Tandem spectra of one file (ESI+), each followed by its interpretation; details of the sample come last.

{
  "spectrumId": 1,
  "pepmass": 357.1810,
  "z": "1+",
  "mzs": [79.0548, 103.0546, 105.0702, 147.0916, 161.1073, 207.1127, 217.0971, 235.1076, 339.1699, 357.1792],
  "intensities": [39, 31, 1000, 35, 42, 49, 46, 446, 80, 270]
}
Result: Likely formula C20H24N2O4 ([M+H]+, ion C20H25N2O4+). RT = 652 s.
Peak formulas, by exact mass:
357.1792: precursor
339.1699: C20H23N2O3+
235.1076: C12H15N2O3+
217.0971: C12H13N2O2+
207.1127: C11H15N2O2+
161.1073: C10H13N2+
105.0702: C8H9+

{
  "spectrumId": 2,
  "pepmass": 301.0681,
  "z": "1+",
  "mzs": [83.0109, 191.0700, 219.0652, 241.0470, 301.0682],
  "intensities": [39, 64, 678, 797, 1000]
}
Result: Likely formula C14H14O6 ([M+Na]+, ion C14H14NaO6+). RT = 654 s.
Peak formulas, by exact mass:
301.0682: precursor
241.0470: C12H10NaO4+
219.0652: C12H11O4+
191.0700: C11H11O3+
83.0109: C2H4NaO2+

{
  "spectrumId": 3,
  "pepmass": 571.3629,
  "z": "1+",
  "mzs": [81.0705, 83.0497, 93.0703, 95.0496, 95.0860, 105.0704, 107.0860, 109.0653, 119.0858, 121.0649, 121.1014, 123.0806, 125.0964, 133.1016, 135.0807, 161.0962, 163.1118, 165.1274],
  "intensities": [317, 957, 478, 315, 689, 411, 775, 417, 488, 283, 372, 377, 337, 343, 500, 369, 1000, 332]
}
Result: Likely formula C34H50O7 ([M+H]+, ion C34H51O7+). RT = 658 s.
Peak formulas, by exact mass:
165.1274: C11H17O+
163.1118: C11H15O+
161.0962: C11H13O+
135.0807: C9H11O+
133.1016: C10H13+
125.0964: C8H13O+
123.0806: C8H11O+
121.1014: C9H13+
121.0649: C8H9O+
119.0858: C9H11+
109.0653: C7H9O+
107.0860: C8H11+
105.0704: C8H9+
95.0860: C7H11+
95.0496: C6H7O+
93.0703: C7H9+
83.0497: C5H7O+
81.0705: C6H9+
Chance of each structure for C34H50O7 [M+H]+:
carbenoxolone, CC1(C(=O)O)CCC2(C)CCC3(C)C(=CC(=O)C4C5(C)CCC(OC(=O)CCC(=O)O)C(C)(C)C5CCC43C)C2C1 (0.19)
other (0.81)

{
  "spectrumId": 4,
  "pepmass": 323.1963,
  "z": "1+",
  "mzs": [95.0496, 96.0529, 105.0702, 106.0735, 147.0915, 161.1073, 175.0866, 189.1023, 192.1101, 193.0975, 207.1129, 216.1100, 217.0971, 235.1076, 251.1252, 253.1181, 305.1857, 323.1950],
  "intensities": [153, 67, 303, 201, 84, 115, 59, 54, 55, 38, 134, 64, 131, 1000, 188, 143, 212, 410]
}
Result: Formula C17H26N2O4 ([M+H]+), rings plus double bonds: 6. No structure assigned. RT = 661 s.
Peak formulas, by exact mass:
323.1950: precursor
305.1857: C17H25N2O3+
253.1181: C12H17N2O4+
235.1076: C12H15N2O3+
207.1129: C11H15N2O2+
189.1023: C11H13N2O+
175.0866: C10H11N2O+
161.1073: C10H13N2+
147.0915: C9H11N2+
105.0702: C8H9+
95.0496: C6H7O+

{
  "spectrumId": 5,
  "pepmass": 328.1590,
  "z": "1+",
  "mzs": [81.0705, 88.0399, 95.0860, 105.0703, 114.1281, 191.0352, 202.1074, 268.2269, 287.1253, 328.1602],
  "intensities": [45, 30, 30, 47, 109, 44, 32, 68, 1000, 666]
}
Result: Unassigned. RT = 662 s

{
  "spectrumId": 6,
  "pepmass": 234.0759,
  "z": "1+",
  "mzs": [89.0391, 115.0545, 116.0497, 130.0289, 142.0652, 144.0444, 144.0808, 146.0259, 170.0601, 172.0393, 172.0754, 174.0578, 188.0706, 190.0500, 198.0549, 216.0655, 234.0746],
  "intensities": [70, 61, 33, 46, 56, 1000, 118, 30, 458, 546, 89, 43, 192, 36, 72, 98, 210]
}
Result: Likely formula C12H11NO4 ([M+H]+, ion C12H12NO4+). RT = 664 s.
Peak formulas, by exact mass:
234.0746: precursor
216.0655: C12H10NO3+
198.0549: C12H8NO2+
188.0706: C11H10NO2+
172.0754: C11H10NO+
172.0393: C10H6NO2+
170.0601: C11H8NO+
144.0808: C10H10N+
144.0444: C9H6NO+
142.0652: C10H8N+
115.0545: C9H7+
89.0391: C7H5+
Chance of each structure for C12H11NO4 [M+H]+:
CC(O)c1onc(-c2ccccc2)c1C(=O)O (0.26)
other (0.74)

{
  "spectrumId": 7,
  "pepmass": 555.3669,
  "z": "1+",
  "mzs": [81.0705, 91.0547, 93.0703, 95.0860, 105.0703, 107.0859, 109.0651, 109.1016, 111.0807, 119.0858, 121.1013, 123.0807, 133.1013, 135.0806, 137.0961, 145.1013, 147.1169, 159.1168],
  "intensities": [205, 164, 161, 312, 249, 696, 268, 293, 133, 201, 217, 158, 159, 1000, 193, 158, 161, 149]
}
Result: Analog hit: Cucurbitacin IIb | CC(C)(O)CCC(=O)C(C)(O)C1C(O)CC2(C)C3CC=C4C(CC(O)C(O)C4(C)C)C3(C)C(=O)CC12C | [M+H-2H2O]+ | delta +70.0419 | +C4H6O. That gives C34H51O6+. Treat the relationship as a lead only. RT = 667 s.
Peak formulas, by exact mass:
159.1168: C12H15+
147.1169: C11H15+
145.1013: C11H13+
137.0961: C9H13O+
135.0806: C9H11O+
133.1013: C10H13+
123.0807: C8H11O+
121.1013: C9H13+
119.0858: C9H11+
111.0807: C7H11O+
109.1016: C8H13+
109.0651: C7H9O+
107.0859: C8H11+
105.0703: C8H9+
95.0860: C7H11+
93.0703: C7H9+
91.0547: C7H7+
81.0705: C6H9+

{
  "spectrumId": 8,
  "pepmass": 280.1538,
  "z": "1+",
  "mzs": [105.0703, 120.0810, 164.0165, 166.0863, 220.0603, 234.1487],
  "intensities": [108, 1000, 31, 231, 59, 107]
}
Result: Ion formula C15H22NO4+; adduct and structure open. RT = 669 s.
Peak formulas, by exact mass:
234.1487: C14H20NO2+
166.0863: C9H12NO2+
120.0810: C8H10N+
105.0703: C8H9+

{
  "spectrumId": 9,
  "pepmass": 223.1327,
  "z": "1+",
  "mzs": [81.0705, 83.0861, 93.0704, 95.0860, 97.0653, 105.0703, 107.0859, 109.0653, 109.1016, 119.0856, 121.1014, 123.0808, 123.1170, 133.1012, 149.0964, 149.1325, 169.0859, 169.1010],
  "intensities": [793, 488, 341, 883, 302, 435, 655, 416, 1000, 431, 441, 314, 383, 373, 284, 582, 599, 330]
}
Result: Ion formula C13H19O3+; adduct and structure open. RT = 673 s.
Peak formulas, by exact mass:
169.1010: C13H13+
169.0859: C9H13O3+
149.1325: C11H17+
149.0964: C10H13O+
133.1012: C10H13+
123.1170: C9H15+
123.0808: C8H11O+
121.1014: C9H13+
119.0856: C9H11+
109.1016: C8H13+
109.0653: C7H9O+
107.0859: C8H11+
105.0703: C8H9+
97.0653: C6H9O+
95.0860: C7H11+
93.0704: C7H9+
83.0861: C6H11+
81.0705: C6H9+

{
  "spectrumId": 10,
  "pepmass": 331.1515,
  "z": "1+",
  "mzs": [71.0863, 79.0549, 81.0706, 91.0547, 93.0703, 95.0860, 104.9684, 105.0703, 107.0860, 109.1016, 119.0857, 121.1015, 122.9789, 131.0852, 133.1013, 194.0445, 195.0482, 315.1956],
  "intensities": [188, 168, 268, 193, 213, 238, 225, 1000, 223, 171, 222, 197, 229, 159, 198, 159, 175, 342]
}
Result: Likely formula C17H24O5 ([M+Na]+, ion C17H24NaO5+). RT = 675 s.
Peak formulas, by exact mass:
133.1013: C10H13+
131.0852: C10H11+
121.1015: C9H13+
119.0857: C9H11+
109.1016: C8H13+
107.0860: C8H11+
105.0703: C8H9+
95.0860: C7H11+
93.0703: C7H9+
91.0547: C7H7+
81.0706: C6H9+
79.0549: C6H7+
71.0863: C5H11+

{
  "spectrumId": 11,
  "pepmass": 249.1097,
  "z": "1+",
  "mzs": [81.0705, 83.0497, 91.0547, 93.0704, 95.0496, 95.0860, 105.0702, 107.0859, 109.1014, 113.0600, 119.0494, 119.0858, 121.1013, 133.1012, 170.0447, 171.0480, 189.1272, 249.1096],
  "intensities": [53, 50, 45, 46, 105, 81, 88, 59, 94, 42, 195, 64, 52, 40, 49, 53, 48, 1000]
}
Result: Likely formula C12H18O4 ([M+Na]+, ion C12H18NaO4+). RT = 677 s.
Peak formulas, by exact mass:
249.1096: precursor
133.1012: C10H13+
121.1013: C9H13+
119.0858: C9H11+
119.0494: C8H7O+
113.0600: C6H9O2+
109.1014: C8H13+
107.0859: C8H11+
105.0702: C8H9+
95.0860: C7H11+
95.0496: C6H7O+
93.0704: C7H9+
91.0547: C7H7+
83.0497: C5H7O+
81.0705: C6H9+

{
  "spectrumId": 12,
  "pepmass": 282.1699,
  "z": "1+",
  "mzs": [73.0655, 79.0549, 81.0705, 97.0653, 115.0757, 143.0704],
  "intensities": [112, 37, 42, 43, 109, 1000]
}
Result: Ion formula C15H24NO4+; adduct and structure open. RT = 681 s.
Peak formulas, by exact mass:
143.0704: C7H11O3+
115.0757: C6H11O2+
97.0653: C6H9O+
81.0705: C6H9+
73.0655: C4H9O+

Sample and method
Study organism: Streptomyces
Mass spectrometer: Q Exactive
Sample metadata: extract: methanol
Study: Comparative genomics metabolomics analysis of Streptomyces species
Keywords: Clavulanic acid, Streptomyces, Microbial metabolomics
